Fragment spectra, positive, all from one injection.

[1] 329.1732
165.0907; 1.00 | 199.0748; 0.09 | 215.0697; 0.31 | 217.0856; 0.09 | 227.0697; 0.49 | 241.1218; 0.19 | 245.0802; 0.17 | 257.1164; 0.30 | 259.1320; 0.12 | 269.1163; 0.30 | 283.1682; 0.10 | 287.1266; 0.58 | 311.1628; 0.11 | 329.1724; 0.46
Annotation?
Composition C20H25O4+; not identified further. It comes off at 285 s.
Fragment ions: 329.1724: precursor | 311.1628: C20H23O3+ loss of H2O | 287.1266: C17H19O4+ loss of C3H6 | 283.1682: C19H23O2+ loss of CH2O2 | 269.1163: C17H17O3+ loss of C3H8O | 259.1320: C16H19O3+ loss of C4H6O | 257.1164: C16H17O3+ loss of C4H8O | 245.0802: C14H13O4+ loss of C6H12 | 241.1218: C16H17O2+ loss of C4H8O2 | 227.0697: C14H11O3+ loss of C6H14O | 217.0856: C13H13O3+ loss of C7H12O | 215.0697: C13H11O3+ loss of C7H14O | 199.0748: C13H11O2+ loss of C7H14O2 | 165.0907: C10H13O2+ loss of C10H12O2

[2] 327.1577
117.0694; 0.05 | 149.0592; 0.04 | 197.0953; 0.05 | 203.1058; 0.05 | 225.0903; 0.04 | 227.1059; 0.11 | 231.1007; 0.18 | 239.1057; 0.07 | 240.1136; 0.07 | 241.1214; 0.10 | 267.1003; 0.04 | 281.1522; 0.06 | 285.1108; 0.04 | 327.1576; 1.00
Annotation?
Composition C20H23O4+; not identified further. It comes off at 288 s.
Fragment ions: 327.1576: precursor | 285.1108: C17H17O4+ loss of C3H6 | 281.1522: C19H21O2+ loss of CH2O2 | 267.1003: C17H15O3+ loss of C3H8O | 241.1214: C16H17O2+ loss of C4H6O2 | 240.1136: C16H16O2+• | 239.1057: C16H15O2+ loss of C4H8O2 | 231.1007: C14H15O3+ loss of C6H8O | 227.1059: C15H15O2+ loss of C5H8O2 | 225.0903: C15H13O2+ loss of C5H10O2 | 203.1058: C13H15O2+ loss of C7H8O2 | 197.0953: C14H13O+ loss of C6H10O3 | 149.0592: C9H9O2+ loss of C11H14O2 | 117.0694: C9H9+

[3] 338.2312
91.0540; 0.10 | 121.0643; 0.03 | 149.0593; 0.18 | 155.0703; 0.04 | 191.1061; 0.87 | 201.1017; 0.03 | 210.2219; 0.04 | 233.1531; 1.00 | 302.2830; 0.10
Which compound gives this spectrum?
Composition C19H32NO4+; not identified further. It comes off at 290 s.
Fragment ions: 233.1531: C15H21O2+ loss of C4H11NO2 | 210.2219: C14H28N+ loss of C5H4O4 | 191.1061: C12H15O2+ loss of C7H17NO2 | 149.0593: C9H9O2+ loss of C10H23NO2 | 91.0540: C7H7+

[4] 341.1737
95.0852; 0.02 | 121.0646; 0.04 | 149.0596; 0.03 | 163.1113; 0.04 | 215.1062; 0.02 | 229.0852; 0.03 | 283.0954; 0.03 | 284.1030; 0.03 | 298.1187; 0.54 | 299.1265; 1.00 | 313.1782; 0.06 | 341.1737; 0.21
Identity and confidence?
Composition C21H25O4+; not identified further. It comes off at 291 s.
Fragment ions: 341.1737: precursor | 313.1782: C20H25O3+ loss of CO | 299.1265: C18H19O4+ loss of C3H6 | 298.1187: C18H18O4+• | 121.0646: C8H9O+

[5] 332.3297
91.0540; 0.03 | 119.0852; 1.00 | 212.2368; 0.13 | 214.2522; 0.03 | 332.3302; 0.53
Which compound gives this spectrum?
Composition C23H42N+; not identified further. Likely class: Benzene and substituted derivatives. It comes off at 332 s.
Fragment ions: 332.3302: precursor | 212.2368: C14H30N+ loss of C9H12 | 119.0852: C9H11+

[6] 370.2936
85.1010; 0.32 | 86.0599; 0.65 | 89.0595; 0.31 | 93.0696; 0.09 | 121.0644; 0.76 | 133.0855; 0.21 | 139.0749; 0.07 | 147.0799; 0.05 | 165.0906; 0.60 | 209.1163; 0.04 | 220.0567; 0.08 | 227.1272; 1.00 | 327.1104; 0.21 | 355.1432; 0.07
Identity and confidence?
Composition C21H40NO4+; not identified further. It comes off at 336 s.
Fragment ions: 227.1272: C12H19O4+ loss of C9H21N | 165.0906: C10H13O2+ | 147.0799: C10H11O+ | 139.0749: C8H11O2+ | 121.0644: C8H9O+ | 93.0696: C7H9+ | 85.1010: C6H13+

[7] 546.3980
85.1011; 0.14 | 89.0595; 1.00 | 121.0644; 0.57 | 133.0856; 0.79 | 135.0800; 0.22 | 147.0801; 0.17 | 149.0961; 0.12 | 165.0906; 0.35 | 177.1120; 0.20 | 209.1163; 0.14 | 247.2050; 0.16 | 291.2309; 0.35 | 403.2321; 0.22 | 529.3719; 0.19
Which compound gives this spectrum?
Composition C29H56NO8+; not identified further. It comes off at 343 s.
Fragment ions: 529.3719: C29H53O8+ loss of NH3 | 403.2321: C20H35O8+ loss of C9H21N | 291.2309: C19H31O2+ | 247.2050: C17H27O+ | 209.1163: C12H17O3+ | 165.0906: C10H13O2+ | 149.0961: C10H13O+ | 147.0801: C10H11O+ | 135.0800: C9H11O+ | 121.0644: C8H9O+ | 85.1011: C6H13+

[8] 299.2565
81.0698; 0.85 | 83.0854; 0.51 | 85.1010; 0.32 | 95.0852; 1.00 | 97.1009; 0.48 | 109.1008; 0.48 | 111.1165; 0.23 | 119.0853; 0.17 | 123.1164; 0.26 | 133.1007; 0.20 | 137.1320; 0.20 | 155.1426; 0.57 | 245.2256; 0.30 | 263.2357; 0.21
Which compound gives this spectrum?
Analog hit: FA 18:2 | [M+H]+ | delta +18.0106 | +H2O. 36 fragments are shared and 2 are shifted. Ion formula C18H35O3+. Probably water added: a hydrated form, or a less dehydrated ion of the same compound; the site is not known. Treat the relationship as a lead only. It comes off at 350 s.
Fragment ions: 263.2357: C18H31O+ loss of 2 H2O | 245.2256: C18H29+ loss of 3 H2O | 155.1426: C10H19O+ loss of C8H16O2 | 137.1320: C10H17+ loss of C8H18O3 | 133.1007: C10H13+ loss of C8H22O3 | 123.1164: C9H15+ loss of C9H20O3 | 119.0853: C9H11+ loss of C9H24O3 | 111.1165: C8H15+ loss of C10H20O3 | 109.1008: C8H13+ loss of C10H22O3 | 97.1009: C7H13+ | 95.0852: C7H11+ | 85.1010: C6H13+ | 83.0854: C6H11+ | 81.0698: C6H9+

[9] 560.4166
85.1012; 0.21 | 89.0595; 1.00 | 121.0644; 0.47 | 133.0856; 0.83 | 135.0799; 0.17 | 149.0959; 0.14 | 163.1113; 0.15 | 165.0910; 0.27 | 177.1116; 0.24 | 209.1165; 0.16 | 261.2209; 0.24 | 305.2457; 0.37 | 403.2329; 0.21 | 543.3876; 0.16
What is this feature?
C30H58NO8+; most likely C30H54O8 as [M+NH4]+. No structure assigned. It comes off at 355 s.
Fragment ions: 543.3876: C30H55O8+ loss of NH3 | 403.2329: C20H35O8+ loss of C10H23N | 305.2457: C20H33O2+ | 261.2209: C18H29O+ | 209.1165: C12H17O3+ | 165.0910: C10H13O2+ | 163.1113: C11H15O+ | 149.0959: C10H13O+ | 135.0799: C9H11O+ | 121.0644: C8H9O+ | 85.1012: C6H13+

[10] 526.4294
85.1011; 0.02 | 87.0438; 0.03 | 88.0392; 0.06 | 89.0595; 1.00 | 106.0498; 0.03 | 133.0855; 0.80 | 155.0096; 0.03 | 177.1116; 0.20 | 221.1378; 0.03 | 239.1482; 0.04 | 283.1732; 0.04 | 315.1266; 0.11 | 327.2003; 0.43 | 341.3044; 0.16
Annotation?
C27H60NO8+; most likely C27H56O8 as [M+NH4]+. No structure assigned. It comes off at 361 s.
Fragment ions: 327.2003: C14H31O8+ loss of C13H29N | 239.1482: C10H23O6+
Ranked candidates for C27H56O8 [M+NH4]+: 0.19 CCCCCCCCCCCCCOCCOCCOCCOCCOCCOCCOCCO | 0.10 CCCCCCCCCCCC(C)OCCOCCOCCOCCOCCOCCOCCO (in silico) | 0.71 none of these

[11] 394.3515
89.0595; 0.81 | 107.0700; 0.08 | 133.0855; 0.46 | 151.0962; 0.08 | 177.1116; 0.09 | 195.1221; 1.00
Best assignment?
C21H48NO5+; most likely C21H44O5 as [M+NH4]+. No structure assigned. It comes off at 364 s.
Fragment ions: 195.1221: C8H19O5+ loss of C13H29N | 151.0962: C6H15O4+ | 107.0700: C4H11O3+
Ranked candidates for C21H44O5 [M+NH4]+: 0.13 2-[2-[2-(2-tridecoxyethoxy)ethoxy]ethoxy]ethanol, CCCCCCCCCCCCCOCCOCCOCCOCCO | 0.06 2-[2-[2-(2-tridecan-7-yloxyethoxy)ethoxy]ethoxy]ethanol, CCCCCCC(CCCCCC)OCCOCCOCCOCCO | 0.04 CCCCCCCCCCCC(C)OCCOCCOCCOCCO (in silico) | 0.77 none of these

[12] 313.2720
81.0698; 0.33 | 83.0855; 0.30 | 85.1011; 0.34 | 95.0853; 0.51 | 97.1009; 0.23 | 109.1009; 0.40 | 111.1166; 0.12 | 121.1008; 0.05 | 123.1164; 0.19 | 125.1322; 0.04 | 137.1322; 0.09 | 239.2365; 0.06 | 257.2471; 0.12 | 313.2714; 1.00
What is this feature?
Composition C19H37O3+; not identified further. Likely class: Glycerolipids. It comes off at 379 s.
Fragment ions: 313.2714: precursor | 257.2471: C16H33O2+ loss of C3H4O | 239.2365: C16H31O+ loss of C3H6O2 | 137.1322: C10H17+ loss of C9H20O3 | 125.1322: C9H17+ loss of C10H20O3 | 123.1164: C9H15+ loss of C10H22O3 | 121.1008: C9H13+ loss of C10H24O3 | 111.1166: C8H15+ | 109.1009: C8H13+ | 97.1009: C7H13+ | 95.0853: C7H11+ | 85.1011: C6H13+ | 83.0855: C6H11+ | 81.0698: C6H9+

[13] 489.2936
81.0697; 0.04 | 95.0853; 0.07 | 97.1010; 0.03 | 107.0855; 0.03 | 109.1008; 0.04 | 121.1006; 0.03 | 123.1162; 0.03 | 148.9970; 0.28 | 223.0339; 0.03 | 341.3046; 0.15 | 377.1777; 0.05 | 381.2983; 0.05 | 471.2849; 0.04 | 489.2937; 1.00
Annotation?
C23H47NaO7P+; most likely C23H47O7P as [M+Na]+. No structure assigned. It comes off at 403 s.
Fragment ions: 489.2937: precursor | 471.2849: C23H45NaO6P+ loss of H2O | 381.2983: C23H41O4+ loss of H6NaO3P | 341.3046: C21H41O3+ loss of C2H6NaO4P | 223.0339: C5H13NaO6P+ | 148.9970: C2H7NaO4P+ | 123.1162: C9H15+ | 121.1006: C9H13+ | 109.1008: C8H13+ | 107.0855: C8H11+ | 97.1010: C7H13+ | 95.0853: C7H11+ | 81.0697: C6H9+
Ranked candidates for C23H47O7P [M+Na]+: 0.15 CCCCCCCCCCCCCCCCCC(=O)OCC(O)COP(=O)(O)OCC (in silico) | 0.03 CCCCCCCCCCCCCCCCCC(=O)OCC(O)COP(=O)(OC)OC (in silico) | 0.82 none of these

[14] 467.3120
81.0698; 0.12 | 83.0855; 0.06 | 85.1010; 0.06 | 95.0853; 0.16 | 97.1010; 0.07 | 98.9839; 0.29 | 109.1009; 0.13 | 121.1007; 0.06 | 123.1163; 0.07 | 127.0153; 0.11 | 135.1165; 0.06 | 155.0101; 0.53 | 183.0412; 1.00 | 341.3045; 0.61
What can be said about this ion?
C23H48O7P+; most likely C23H47O7P as [M+H]+. No structure assigned. It comes off at 408 s.
Fragment ions: 341.3045: C21H41O3+ loss of C2H7O4P | 183.0412: C5H12O5P+ | 155.0101: C3H8O5P+ | 135.1165: C10H15+ | 127.0153: C2H8O4P+ | 123.1163: C9H15+ | 121.1007: C9H13+ | 109.1009: C8H13+ | 98.9839: H4O4P+ | 97.1010: C7H13+ | 95.0853: C7H11+ | 85.1010: C6H13+ | 83.0855: C6H11+ | 81.0698: C6H9+
Ranked candidates for C23H47O7P [M+H]+: 0.20 CCCCCCCCCCCCCCCCCC(=O)OCC(O)COP(=O)(O)OCC (in silico) | 0.80 none of these

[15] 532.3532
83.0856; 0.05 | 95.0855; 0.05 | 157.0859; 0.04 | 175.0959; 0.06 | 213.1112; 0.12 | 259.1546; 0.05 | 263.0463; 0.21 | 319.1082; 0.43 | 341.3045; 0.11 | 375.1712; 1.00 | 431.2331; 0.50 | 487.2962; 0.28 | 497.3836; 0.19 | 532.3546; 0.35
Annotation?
Best formula C31H50NO4P as [M+H]+; not identified further. It comes off at 427 s.
Fragment ions: 532.3546: precursor | 487.2962: C29H44O4P+ loss of C2H7N | 431.2331: C25H36O4P+ loss of C6H15N | 375.1712: C21H28O4P+ loss of C10H23N | 319.1082: C17H20O4P+ | 263.0463: C13H12O4P+ | 95.0855: C7H11+ | 83.0856: C6H11+

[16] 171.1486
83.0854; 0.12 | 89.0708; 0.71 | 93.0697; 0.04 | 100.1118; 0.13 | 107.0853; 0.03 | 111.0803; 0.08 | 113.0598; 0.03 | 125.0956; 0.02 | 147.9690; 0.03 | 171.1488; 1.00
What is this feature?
C9H19N2O+; most likely C9H18N2O as [M+H]+. No structure assigned. It comes off at 433 s.
Fragment ions: 171.1488: precursor | 111.0803: C7H11O+ loss of C2H8N2 | 107.0853: C8H11+ loss of CH8N2O | 100.1118: C6H14N+ loss of C3H5NO | 93.0697: C7H9+ loss of C2H10N2O | 89.0708: C3H9N2O+ loss of C6H10 | 83.0854: C6H11+ loss of C3H8N2O
Ranked candidates for C9H18N2O [M+H]+: 0.23 1-Cyclohexyl-3-ethylurea, CCNC(=O)NC1CCCCC1 | 0.07 2-amino-N-cyclohexylpropanamide, CC(N)C(=O)NC1CCCCC1 | 0.70 none of these

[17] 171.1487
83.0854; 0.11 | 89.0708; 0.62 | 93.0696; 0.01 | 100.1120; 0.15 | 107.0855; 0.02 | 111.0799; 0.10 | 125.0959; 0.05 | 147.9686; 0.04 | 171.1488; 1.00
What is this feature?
C9H19N2O+; most likely C9H18N2O as [M+H]+. No structure assigned. It comes off at 439 s.
Fragment ions: 171.1488: precursor | 125.0959: C8H13O+ loss of CH6N2 | 111.0799: C7H11O+ loss of C2H8N2 | 100.1120: C6H14N+ loss of C3H5NO | 89.0708: C3H9N2O+ loss of C6H10 | 83.0854: C6H11+ loss of C3H8N2O
Ranked candidates for C9H18N2O [M+H]+: 0.23 1-Cyclohexyl-3-ethylurea, CCNC(=O)NC1CCCCC1 | 0.07 2-amino-N-cyclohexylpropanamide, CC(N)C(=O)NC1CCCCC1 | 0.70 none of these

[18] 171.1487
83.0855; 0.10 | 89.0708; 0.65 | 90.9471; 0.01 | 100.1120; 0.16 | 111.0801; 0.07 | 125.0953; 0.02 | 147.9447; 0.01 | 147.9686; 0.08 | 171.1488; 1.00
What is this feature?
C9H19N2O+; most likely C9H18N2O as [M+H]+. No structure assigned. It comes off at 444 s.
Fragment ions: 171.1488: precursor | 111.0801: C7H11O+ loss of C2H8N2 | 100.1120: C6H14N+ loss of C3H5NO | 89.0708: C3H9N2O+ loss of C6H10 | 83.0855: C6H11+ loss of C3H8N2O
Ranked candidates for C9H18N2O [M+H]+: 0.24 1-Cyclohexyl-3-ethylurea, CCNC(=O)NC1CCCCC1 | 0.07 2-amino-N-cyclohexylpropanamide, CC(N)C(=O)NC1CCCCC1 | 0.69 none of these

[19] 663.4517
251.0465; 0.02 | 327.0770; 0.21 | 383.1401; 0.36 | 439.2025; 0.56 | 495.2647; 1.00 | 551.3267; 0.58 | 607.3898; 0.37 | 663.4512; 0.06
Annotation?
Neutral formula C42H63O4P ([M+H]+); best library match Tris(2,4-di-tert-butylphenyl)phosphate, SMILES CC(C)(C)c1cc(C(C)(C)C)ccc1OP(=O)(Oc1ccc(C(C)(C)C)cc1C(C)(C)C)Oc1ccc(C(C)(C)C)cc1C(C)(C)C. A positional isomer or stereoisomer could give the same spectrum. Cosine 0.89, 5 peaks. It comes off at 522 s.
Fragment ions: 663.4512: precursor | 607.3898: C38H56O4P+ loss of C4H8 | 551.3267: C34H48O4P+ loss of C8H16 | 495.2647: C30H40O4P+ loss of C12H24 | 439.2025: C26H32O4P+ | 383.1401: C22H24O4P+

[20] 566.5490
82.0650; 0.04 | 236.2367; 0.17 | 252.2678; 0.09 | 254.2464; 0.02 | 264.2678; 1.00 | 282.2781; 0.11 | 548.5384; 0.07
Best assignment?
Fragments are those of a ceramide. Mass fits Cer 18:1;O2/18:0, C36H71NO3, as [M+H]+. Double-bond positions are not determined. It comes off at 555 s.
Fragment ions: 548.5384: C36H70NO2+ loss of H2O | 282.2781: C18H36NO+ | 264.2678: C18H34N+ | 252.2678: C17H34N+ | 236.2367: C16H30N+

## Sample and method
Organism or sample type: Homo sapiens
MS platform: Q Exactive
Study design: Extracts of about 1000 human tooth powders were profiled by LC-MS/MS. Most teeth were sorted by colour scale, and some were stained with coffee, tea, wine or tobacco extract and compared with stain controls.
Extract: methanol-water (1:1)
Material: tooth powder
Method: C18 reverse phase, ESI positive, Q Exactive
Clinical group: no disease reported
Study: phase2 1000 teeth
Tags: Teeth, Stains
